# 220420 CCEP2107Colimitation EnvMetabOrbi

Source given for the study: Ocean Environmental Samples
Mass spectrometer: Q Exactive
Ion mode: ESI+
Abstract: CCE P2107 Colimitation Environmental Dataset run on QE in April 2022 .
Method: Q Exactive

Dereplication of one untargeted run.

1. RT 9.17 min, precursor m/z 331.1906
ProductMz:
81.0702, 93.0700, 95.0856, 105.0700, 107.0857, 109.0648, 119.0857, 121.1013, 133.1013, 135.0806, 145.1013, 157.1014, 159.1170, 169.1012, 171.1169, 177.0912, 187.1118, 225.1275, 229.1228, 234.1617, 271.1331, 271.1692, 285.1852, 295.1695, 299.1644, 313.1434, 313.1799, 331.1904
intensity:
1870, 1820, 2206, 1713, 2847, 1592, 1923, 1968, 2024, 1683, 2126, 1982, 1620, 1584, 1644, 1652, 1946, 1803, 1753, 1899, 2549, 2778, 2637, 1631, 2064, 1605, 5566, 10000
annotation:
C6H9+, C7H9+, C7H11+, C8H9+, C8H11+, C7H9O+, C9H11+, C9H13+, C10H13+, C9H11O+, -, C12H13+, C12H15+, C13H13+, C13H15+, C11H13O2+, C13H15O+, C16H17O+, C15H17O2+, C15H22O2+•, C17H19O3+ (C3H8O lost), C18H23O2+ (C2H4O2 lost), C19H25O2+ (CH2O2 lost), C20H23O2+ (2 H2O lost), C19H23O3+ (CH4O lost), -, C20H25O3+ (H2O lost), C20H27O4+ precursor
Interpretation: Composition C20H27O4+; not identified further.

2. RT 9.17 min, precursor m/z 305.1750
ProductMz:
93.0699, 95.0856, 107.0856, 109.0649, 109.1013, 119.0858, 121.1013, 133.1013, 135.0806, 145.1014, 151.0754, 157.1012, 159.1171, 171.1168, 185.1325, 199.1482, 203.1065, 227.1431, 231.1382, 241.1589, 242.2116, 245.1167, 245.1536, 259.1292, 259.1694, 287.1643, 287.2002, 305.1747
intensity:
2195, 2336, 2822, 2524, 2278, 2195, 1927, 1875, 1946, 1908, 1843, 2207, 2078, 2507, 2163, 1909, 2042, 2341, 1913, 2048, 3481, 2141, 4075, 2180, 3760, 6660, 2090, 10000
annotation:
C7H9+, C7H11+, C8H11+, C7H9O+, C8H13+, C9H11+, C9H13+, C10H13+, C9H11O+, -, C9H11O2+, C12H13+, C12H15+, C13H15+, C14H17+, C15H19+, C13H15O2+, C16H19O+ (C2H6O3 lost), C15H19O2+ (C3H6O2 lost), C17H21O+ (CH2O2 + H2O lost), -, C15H17O3+ (C3H8O lost), C16H21O2+ (C2H4O2 lost), -, C17H23O2+ (CH2O2 lost), C18H23O3+ (H2O lost), -, C18H25O4+ precursor
Interpretation: Composition C18H25O4+; not identified further.

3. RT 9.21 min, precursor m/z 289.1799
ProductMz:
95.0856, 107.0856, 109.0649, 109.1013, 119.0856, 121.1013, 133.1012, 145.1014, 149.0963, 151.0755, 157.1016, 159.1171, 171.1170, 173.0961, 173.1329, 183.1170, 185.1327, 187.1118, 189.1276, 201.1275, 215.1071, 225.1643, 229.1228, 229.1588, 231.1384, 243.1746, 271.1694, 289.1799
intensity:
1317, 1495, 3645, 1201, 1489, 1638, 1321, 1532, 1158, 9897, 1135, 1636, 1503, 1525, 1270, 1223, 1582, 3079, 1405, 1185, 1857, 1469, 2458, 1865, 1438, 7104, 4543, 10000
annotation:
C7H11+, C8H11+, C7H9O+, C8H13+, C9H11+, C9H13+, C10H13+, -, C10H13O+, C9H11O2+, C12H13+, C12H15+, C13H15+, C12H13O+, C13H17+, C14H15+, C14H17+, C13H15O+, C13H17O+, C14H17O+ (C4H8O2 lost), C14H15O2+ (C4H10O lost), C17H21+ (CH2O2 + H2O lost), C15H17O2+ (C3H8O lost), C16H21O+ (C2H4O2 lost), C15H19O2+ (C3H6O lost), C17H23O+ (CH2O2 lost), C18H23O2+ (H2O lost), C18H25O3+ precursor
Interpretation: Composition C18H25O3+; not identified further.

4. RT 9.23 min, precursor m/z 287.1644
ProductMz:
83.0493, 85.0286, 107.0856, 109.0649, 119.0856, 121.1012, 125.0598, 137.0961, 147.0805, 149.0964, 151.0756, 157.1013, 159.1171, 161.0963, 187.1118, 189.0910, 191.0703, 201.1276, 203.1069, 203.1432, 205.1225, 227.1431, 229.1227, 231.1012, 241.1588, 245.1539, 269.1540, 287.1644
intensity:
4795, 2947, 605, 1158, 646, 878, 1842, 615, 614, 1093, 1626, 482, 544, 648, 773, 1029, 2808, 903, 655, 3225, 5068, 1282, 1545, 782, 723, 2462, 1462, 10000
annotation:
C5H7O+, C4H5O2+, C8H11+, C7H9O+, C9H11+, C9H13+, C7H9O2+, C9H13O+, C10H11O+, C10H13O+, C9H11O2+, C12H13+, C12H15+, C11H13O+, C13H15O+, C12H13O2+ (C6H10O lost), C11H11O3+ (C7H12 lost), C14H17O+ (C4H6O2 lost), C13H15O2+ (C5H8O lost), C14H19O+ (C4H4O2 lost), C13H17O2+ (C5H6O lost), C16H19O+ (C2H4O2 lost), C15H17O2+ (C3H6O lost), C14H15O3+ (C4H8 lost), C17H21O+ (CH2O2 lost), C16H21O2+ (C2H2O lost), C18H21O2+ (H2O lost), C18H23O3+ precursor
Interpretation: Composition C18H23O3+; not identified further.

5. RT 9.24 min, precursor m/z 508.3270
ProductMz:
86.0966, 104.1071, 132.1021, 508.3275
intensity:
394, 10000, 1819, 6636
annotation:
-, C5H14NO+, C6H14NO2+, C28H46NO7+ precursor
Interpretation: Composition C28H46NO7+; not identified further.

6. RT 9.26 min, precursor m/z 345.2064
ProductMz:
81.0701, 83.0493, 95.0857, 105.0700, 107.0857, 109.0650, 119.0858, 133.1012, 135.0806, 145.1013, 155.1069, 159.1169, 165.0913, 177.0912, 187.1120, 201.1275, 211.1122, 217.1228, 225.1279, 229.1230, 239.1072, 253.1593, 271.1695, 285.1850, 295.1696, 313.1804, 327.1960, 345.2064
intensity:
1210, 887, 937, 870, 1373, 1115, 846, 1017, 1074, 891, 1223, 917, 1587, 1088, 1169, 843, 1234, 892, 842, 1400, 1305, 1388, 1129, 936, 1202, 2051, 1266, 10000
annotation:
C6H9+, C5H7O+, C7H11+, C8H9+, C8H11+, C7H9O+, C9H11+, C10H13+, C9H11O+, -, C9H15O2+, C12H15+, C10H13O2+, C11H13O2+, C13H15O+, C14H17O+, C15H15O+, C14H17O2+, C16H17O+, C15H17O2+, -, C18H21O+ (C3H8O3 lost), C18H23O2+ (C3H6O2 lost), C19H25O2+ (C2H4O2 lost), C20H23O2+ (CH6O2 lost), C20H25O3+ (CH4O lost), C21H27O3+ (H2O lost), C21H29O4+ precursor
Interpretation: Composition C21H29O4+; not identified further.

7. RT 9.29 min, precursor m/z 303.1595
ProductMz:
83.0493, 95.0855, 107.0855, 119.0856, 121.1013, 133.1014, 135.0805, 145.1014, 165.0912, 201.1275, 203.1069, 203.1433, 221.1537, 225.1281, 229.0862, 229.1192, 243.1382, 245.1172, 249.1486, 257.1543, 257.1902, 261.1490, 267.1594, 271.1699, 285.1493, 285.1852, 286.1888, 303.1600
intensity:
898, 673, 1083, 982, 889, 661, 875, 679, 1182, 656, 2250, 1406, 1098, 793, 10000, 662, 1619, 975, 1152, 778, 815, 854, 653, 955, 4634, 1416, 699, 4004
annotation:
C5H7O+, C7H11+, C8H11+, C9H11+, C9H13+, C10H13+, C9H11O+, -, C10H13O2+, C14H17O+, C13H15O2+, C14H19O+, C14H21O2+ (C4H2O2 lost), C16H17O+ (C2H6O3 lost), C14H13O3+ (C4H10O lost), -, C16H19O2+ (C2H4O2 lost), C15H17O3+ (C3H6O lost), C15H21O3+ (C3H2O lost), C17H21O2+ (CH2O2 lost), -, C16H21O3+ (C2H2O lost), -, -, C18H21O3+ (H2O lost), -, -, C18H23O4+ precursor
Interpretation: Composition C18H23O4+; not identified further.

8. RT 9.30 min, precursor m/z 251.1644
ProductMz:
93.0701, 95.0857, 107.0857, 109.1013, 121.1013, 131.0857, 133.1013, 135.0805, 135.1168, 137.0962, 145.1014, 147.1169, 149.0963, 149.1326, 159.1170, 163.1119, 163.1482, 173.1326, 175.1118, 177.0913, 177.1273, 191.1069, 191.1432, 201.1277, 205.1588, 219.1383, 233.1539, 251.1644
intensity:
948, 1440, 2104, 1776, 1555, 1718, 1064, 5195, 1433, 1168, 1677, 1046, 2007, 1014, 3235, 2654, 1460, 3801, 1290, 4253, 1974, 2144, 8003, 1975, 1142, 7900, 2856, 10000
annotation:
C7H9+, C7H11+, C8H11+, C8H13+, C9H13+, C10H11+, C10H13+, C9H11O+, C10H15+, C9H13O+, -, C11H15+, C10H13O+, C11H17+, C12H15+ (C3H8O3 lost), C11H15O+ (C4H8O2 lost), C12H19+ (C3H4O3 lost), C13H17+ (C2H6O3 lost), C12H15O+ (C3H8O2 lost), C11H13O2+ (C4H10O lost), C12H17O+ (C3H6O2 lost), C12H15O2+ (C3H8O lost), C13H19O+ (C2H4O2 lost), C14H17O+ (CH6O2 lost), C14H21O+ (CH2O2 lost), C14H19O2+ (CH4O lost), C15H21O2+ (H2O lost), C15H23O3+ precursor
Interpretation: Likely formula C15H22O3 ([M+H]+, ion C15H23O3+).

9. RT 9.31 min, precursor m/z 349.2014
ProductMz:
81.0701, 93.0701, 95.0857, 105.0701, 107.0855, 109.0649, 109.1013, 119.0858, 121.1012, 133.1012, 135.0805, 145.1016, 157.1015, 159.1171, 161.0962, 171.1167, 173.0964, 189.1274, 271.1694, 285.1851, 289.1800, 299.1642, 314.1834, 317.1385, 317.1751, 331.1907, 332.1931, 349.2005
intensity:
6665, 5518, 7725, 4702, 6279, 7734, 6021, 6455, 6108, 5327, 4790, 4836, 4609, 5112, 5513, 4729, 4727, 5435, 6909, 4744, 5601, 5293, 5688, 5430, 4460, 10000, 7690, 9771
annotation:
C6H9+, C7H9+, C7H11+, C8H9+, C8H11+, C7H9O+, C8H13+, C9H11+, C9H13+, C10H13+, C9H11O+, -, C12H13+, C12H15+, C11H13O+, C13H15+, C12H13O+, C13H17O+, C18H23O2+ (C2H6O3 lost), C19H25O2+ (CH2O2 + H2O lost), C18H25O3+ (C2H4O2 lost), C19H23O3+ (CH6O2 lost), -, -, C19H25O4+ (CH4O lost), C20H27O4+ (H2O lost), -, C20H29O5+ precursor
Interpretation: Composition C20H29O5+; not identified further.

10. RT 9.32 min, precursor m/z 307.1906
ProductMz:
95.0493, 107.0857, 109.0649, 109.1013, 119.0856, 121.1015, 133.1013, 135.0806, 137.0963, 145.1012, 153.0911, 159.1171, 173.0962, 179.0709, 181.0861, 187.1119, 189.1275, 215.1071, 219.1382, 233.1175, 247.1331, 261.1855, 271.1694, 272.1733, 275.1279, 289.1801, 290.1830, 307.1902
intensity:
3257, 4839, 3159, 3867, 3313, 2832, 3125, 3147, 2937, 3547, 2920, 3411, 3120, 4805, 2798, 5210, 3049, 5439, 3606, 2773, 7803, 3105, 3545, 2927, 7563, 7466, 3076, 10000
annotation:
C6H7O+, C8H11+, C7H9O+, C8H13+, C9H11+, C9H13+, C10H13+, C9H11O+, C9H13O+, -, C9H13O2+, C12H15+, C12H13O+, C10H11O3+, C10H13O3+, C13H15O+, C13H17O+, -, C14H19O2+ (C4H8O2 lost), C14H17O3+ (C4H10O lost), C15H19O3+ (C3H8O lost), C17H25O2+ (CH2O2 lost), C18H23O2+ (2 H2O lost), -, -, C18H25O3+ (H2O lost), -, C18H27O4+ precursor
Interpretation: Composition C18H27O4+; not identified further.

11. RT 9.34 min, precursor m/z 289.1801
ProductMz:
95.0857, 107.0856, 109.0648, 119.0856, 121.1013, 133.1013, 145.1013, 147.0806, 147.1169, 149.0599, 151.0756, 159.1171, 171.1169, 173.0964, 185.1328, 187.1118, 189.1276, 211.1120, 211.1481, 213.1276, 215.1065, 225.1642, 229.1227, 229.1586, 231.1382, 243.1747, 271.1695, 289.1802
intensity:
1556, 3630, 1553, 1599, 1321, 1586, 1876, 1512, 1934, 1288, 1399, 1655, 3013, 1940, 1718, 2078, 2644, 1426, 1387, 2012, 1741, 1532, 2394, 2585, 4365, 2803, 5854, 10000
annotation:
C7H11+, C8H11+, -, C9H11+, C9H13+, C10H13+, -, C10H11O+, C11H15+, C9H9O2+, -, C12H15+, C13H15+, C12H13O+, C14H17+, -, C13H17O+, C15H15O+ (C3H10O2 lost), C16H19+ (C2H6O3 lost), C15H17O+ (C3H8O2 lost), -, C17H21+ (CH2O2 + H2O lost), -, C16H21O+ (C2H4O2 lost), -, C17H23O+ (CH2O2 lost), C18H23O2+ (H2O lost), C18H25O3+ precursor
Interpretation: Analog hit: 3,8,12,16-tetramethyl-7,18-dioxatricyclo[13.3.0.06,8]octadeca-2,11,15-trien-17-one | CC1=CCCC2(C)OC2CCC(C)=CC2OC(=O)C(C)=C2CC1 | [M+H]+ | delta -28.0313 | -C2H4. That gives C18H24O3 ([M+H]+). The scaffold is a hypothesis. Co-elutes with 9, which gives this ion as a fragment: possibly formed in the source.

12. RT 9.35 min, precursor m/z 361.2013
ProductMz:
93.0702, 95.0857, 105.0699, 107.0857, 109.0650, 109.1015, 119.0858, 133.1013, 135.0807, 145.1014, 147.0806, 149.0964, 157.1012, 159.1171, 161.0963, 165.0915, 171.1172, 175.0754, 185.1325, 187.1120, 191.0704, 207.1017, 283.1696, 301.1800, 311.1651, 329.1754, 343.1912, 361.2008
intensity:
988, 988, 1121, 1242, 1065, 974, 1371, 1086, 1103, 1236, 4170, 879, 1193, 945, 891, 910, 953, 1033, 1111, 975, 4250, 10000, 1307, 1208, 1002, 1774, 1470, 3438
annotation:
C7H9+, C7H11+, C8H9+, C8H11+, C7H9O+, C8H13+, C9H11+, C10H13+, C9H11O+, -, C10H11O+, C10H13O+, C12H13+, C12H15+, C11H13O+, C10H13O2+, C13H15+, C11H11O2+, C14H17+, C13H15O+, C11H11O3+, C12H15O3+, C19H23O2+ (C2H6O3 lost), C19H25O3+ (C2H4O2 lost), C20H23O3+ (CH6O2 lost), C20H25O4+ (CH4O lost), C21H27O4+ (H2O lost), C21H29O5+ precursor
Interpretation: Composition C21H29O5+; not identified further.

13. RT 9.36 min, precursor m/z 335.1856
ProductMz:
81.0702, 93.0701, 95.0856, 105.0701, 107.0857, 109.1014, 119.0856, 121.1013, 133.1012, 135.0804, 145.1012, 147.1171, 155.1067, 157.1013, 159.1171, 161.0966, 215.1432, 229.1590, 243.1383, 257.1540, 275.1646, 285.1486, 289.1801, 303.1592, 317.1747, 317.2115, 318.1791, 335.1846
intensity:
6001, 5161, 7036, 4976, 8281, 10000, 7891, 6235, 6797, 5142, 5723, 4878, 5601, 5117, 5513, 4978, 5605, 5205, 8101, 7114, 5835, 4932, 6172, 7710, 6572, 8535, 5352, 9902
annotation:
C6H9+, C7H9+, C7H11+, C8H9+, C8H11+, C8H13+, C9H11+, C9H13+, C10H13+, C9H11O+, -, C11H15+, C9H15O2+, C12H13+, C12H15+, C11H13O+, C15H19O+, C16H21O+, C16H19O2+ (C3H8O3 lost), C17H21O2+ (C2H6O3 lost), C17H23O3+ (C2H4O2 lost), C18H21O3+ (CH6O2 lost), C18H25O3+ (CH2O2 lost), C18H23O4+ (CH4O lost), C19H25O4+ (H2O lost), -, -, C19H27O5+ precursor
Interpretation: Composition C19H27O5+; not identified further.

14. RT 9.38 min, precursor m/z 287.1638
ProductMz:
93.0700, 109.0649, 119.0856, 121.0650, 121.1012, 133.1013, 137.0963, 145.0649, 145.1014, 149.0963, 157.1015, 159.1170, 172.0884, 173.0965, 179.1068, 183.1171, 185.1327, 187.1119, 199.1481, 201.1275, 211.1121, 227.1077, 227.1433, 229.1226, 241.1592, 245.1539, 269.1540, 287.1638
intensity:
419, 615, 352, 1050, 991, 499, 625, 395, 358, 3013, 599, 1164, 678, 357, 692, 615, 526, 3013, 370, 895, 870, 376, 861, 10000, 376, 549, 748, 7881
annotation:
C7H9+, C7H9O+, -, C8H9O+, C9H13+, C10H13+, C9H13O+, -, -, C10H13O+, C12H13+, C12H15+, -, -, C11H15O2+, C14H15+, C14H17+, C13H15O+, -, C14H17O+ (C4H6O2 lost), C15H15O+ (C3H8O2 lost), -, C16H19O+ (C2H4O2 lost), C15H17O2+ (C3H6O lost), -, C16H21O2+ (C2H2O lost), C18H21O2+ (H2O lost), C18H23O3+ precursor
Interpretation: Composition C18H23O3+; not identified further.

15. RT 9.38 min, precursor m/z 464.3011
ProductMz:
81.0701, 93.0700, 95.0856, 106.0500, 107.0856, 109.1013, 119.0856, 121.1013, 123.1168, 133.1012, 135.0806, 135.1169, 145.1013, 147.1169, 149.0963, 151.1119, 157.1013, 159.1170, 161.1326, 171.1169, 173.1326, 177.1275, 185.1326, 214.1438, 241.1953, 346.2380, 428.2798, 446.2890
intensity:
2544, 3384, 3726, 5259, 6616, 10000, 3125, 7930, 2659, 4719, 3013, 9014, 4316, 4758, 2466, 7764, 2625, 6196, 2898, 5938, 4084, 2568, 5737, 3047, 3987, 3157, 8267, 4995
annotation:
C6H9+, C7H9+, C7H11+, C3H8NO3+, C8H11+, C8H13+, C9H11+, C9H13+, C9H15+, C10H13+, C9H11O+, C10H15+, -, C11H15+, C10H13O+, C10H15O+, C12H13+, C12H15+, C12H17+, C13H15+, C13H17+, C12H17O+, C14H17+, C11H20NO3+, C18H25+, C21H32NO3+, C26H38NO4+ (2 H2O lost), -
Interpretation: Composition C26H42NO6+; not identified further.

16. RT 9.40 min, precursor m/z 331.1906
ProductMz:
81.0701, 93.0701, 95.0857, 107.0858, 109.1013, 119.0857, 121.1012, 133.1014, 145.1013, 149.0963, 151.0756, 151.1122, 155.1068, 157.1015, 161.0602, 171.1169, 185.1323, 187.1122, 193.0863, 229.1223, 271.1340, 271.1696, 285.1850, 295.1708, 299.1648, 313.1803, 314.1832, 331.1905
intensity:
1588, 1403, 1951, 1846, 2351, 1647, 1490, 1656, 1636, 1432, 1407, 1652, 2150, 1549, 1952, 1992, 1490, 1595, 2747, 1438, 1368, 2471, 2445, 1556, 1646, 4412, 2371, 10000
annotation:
C6H9+, C7H9+, C7H11+, C8H11+, C8H13+, C9H11+, C9H13+, C10H13+, -, C10H13O+, C9H11O2+, C10H15O+, C9H15O2+, C12H13+, C10H9O2+, C13H15+, C14H17+, C13H15O+, C11H13O3+, C15H17O2+, C17H19O3+ (C3H8O lost), C18H23O2+ (C2H4O2 lost), C19H25O2+ (CH2O2 lost), -, C19H23O3+ (CH4O lost), C20H25O3+ (H2O lost), -, C20H27O4+ precursor
Interpretation: Composition C20H27O4+; not identified further.

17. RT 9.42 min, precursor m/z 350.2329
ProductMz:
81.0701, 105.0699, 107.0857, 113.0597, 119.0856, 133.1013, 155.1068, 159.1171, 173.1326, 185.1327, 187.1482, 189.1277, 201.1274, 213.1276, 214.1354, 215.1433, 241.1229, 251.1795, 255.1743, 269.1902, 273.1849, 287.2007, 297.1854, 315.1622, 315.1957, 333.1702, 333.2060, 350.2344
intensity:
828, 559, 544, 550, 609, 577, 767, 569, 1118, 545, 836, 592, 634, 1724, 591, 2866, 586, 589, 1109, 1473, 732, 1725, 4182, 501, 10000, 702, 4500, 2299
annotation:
C6H9+, C8H9+, C8H11+, C6H9O2+, C9H11+, C10H13+, C9H15O2+, C12H15+, C13H17+, C14H17+, C14H19+, C13H17O+, C14H17O+, -, -, C15H19O+, -, C19H23+ (CH9NO4 lost), C18H23O+ (C2H9NO3 lost), C19H25O+ (CH7NO3 lost), C18H25O2+ (C2H7NO2 lost), C19H27O2+ (CH5NO2 lost), C20H25O2+ (2 H2O + NH3 lost), -, C20H27O3+ (H2O + NH3 lost), -, C20H29O4+ (NH3 lost), C20H32NO4+ precursor
Interpretation: Likely formula C20H28O4 ([M+NH4]+, ion C20H32NO4+).

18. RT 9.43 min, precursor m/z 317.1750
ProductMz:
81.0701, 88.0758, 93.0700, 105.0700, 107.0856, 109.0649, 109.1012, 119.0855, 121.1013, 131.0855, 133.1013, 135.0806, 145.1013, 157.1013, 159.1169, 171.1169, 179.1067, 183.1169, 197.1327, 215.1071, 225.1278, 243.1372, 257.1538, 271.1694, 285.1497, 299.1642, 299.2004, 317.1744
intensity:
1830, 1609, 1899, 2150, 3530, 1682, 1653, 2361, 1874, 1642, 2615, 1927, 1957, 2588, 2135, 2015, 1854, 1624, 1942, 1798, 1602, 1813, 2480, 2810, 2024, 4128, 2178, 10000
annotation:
C6H9+, -, C7H9+, C8H9+, C8H11+, C7H9O+, C8H13+, C9H11+, C9H13+, C10H11+, C10H13+, C9H11O+, -, C12H13+, C12H15+, C13H15+, C11H15O2+, C14H15+, C15H17+, C14H15O2+, C16H17O+ (C3H8O3 lost), -, C17H21O2+ (C2H4O2 lost), C18H23O2+ (CH2O2 lost), C18H21O3+ (CH4O lost), C19H23O3+ (H2O lost), -, C19H25O4+ precursor
Interpretation: Composition C19H25O4+; not identified further.

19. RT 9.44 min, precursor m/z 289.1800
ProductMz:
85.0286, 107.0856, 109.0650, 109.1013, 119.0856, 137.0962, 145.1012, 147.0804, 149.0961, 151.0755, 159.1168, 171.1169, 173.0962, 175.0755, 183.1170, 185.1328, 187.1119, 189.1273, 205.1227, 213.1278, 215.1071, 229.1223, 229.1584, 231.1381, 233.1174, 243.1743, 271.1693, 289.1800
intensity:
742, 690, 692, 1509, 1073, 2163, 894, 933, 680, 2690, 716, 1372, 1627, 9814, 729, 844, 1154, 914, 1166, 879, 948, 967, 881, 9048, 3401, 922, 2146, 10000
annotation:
C4H5O2+, C8H11+, C7H9O+, C8H13+, C9H11+, C9H13O+, -, C10H11O+, C10H13O+, C9H11O2+, C12H15+, C13H15+, C12H13O+, C11H11O2+, C14H15+, C14H17+, C13H15O+, C13H17O+, C13H17O2+ (C5H8O lost), C15H17O+ (C3H8O2 lost), C14H15O2+ (C4H10O lost), C15H17O2+ (C3H8O lost), C16H21O+ (C2H4O2 lost), C15H19O2+ (C3H6O lost), C14H17O3+ (C4H8 lost), C17H23O+ (CH2O2 lost), C18H23O2+ (H2O lost), C18H25O3+ precursor
Interpretation: Composition C18H25O3+; not identified further. Likely class: Prenol lipids.

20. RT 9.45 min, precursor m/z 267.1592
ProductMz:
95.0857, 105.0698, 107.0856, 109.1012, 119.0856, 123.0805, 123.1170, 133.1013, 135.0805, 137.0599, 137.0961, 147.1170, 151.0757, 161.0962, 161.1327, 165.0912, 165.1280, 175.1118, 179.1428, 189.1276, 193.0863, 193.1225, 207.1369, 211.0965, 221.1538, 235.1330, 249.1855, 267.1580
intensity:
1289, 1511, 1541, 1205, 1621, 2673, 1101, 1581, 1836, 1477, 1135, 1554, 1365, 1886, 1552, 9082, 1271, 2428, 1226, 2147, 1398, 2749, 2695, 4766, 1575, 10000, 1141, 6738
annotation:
C7H11+, C8H9+, C8H11+, C8H13+, C9H11+, C8H11O+, C9H15+, C10H13+, C9H11O+, C8H9O2+, C9H13O+, C11H15+, C9H11O2+, C11H13O+, C12H17+, C10H13O2+, C11H17O+, C12H15O+ (C3H8O3 lost), C12H19O+ (C3H4O3 lost), C13H17O+ (C2H6O3 lost), C11H13O3+ (C4H10O lost), C12H17O2+ (C3H6O2 lost), -, C11H15O4+ (C4H8 lost), C14H21O2+ (CH2O2 lost), C14H19O3+ (CH4O lost), -, C15H23O4+ precursor
Interpretation: Likely formula C15H22O4 ([M+H]+, ion C15H23O4+).
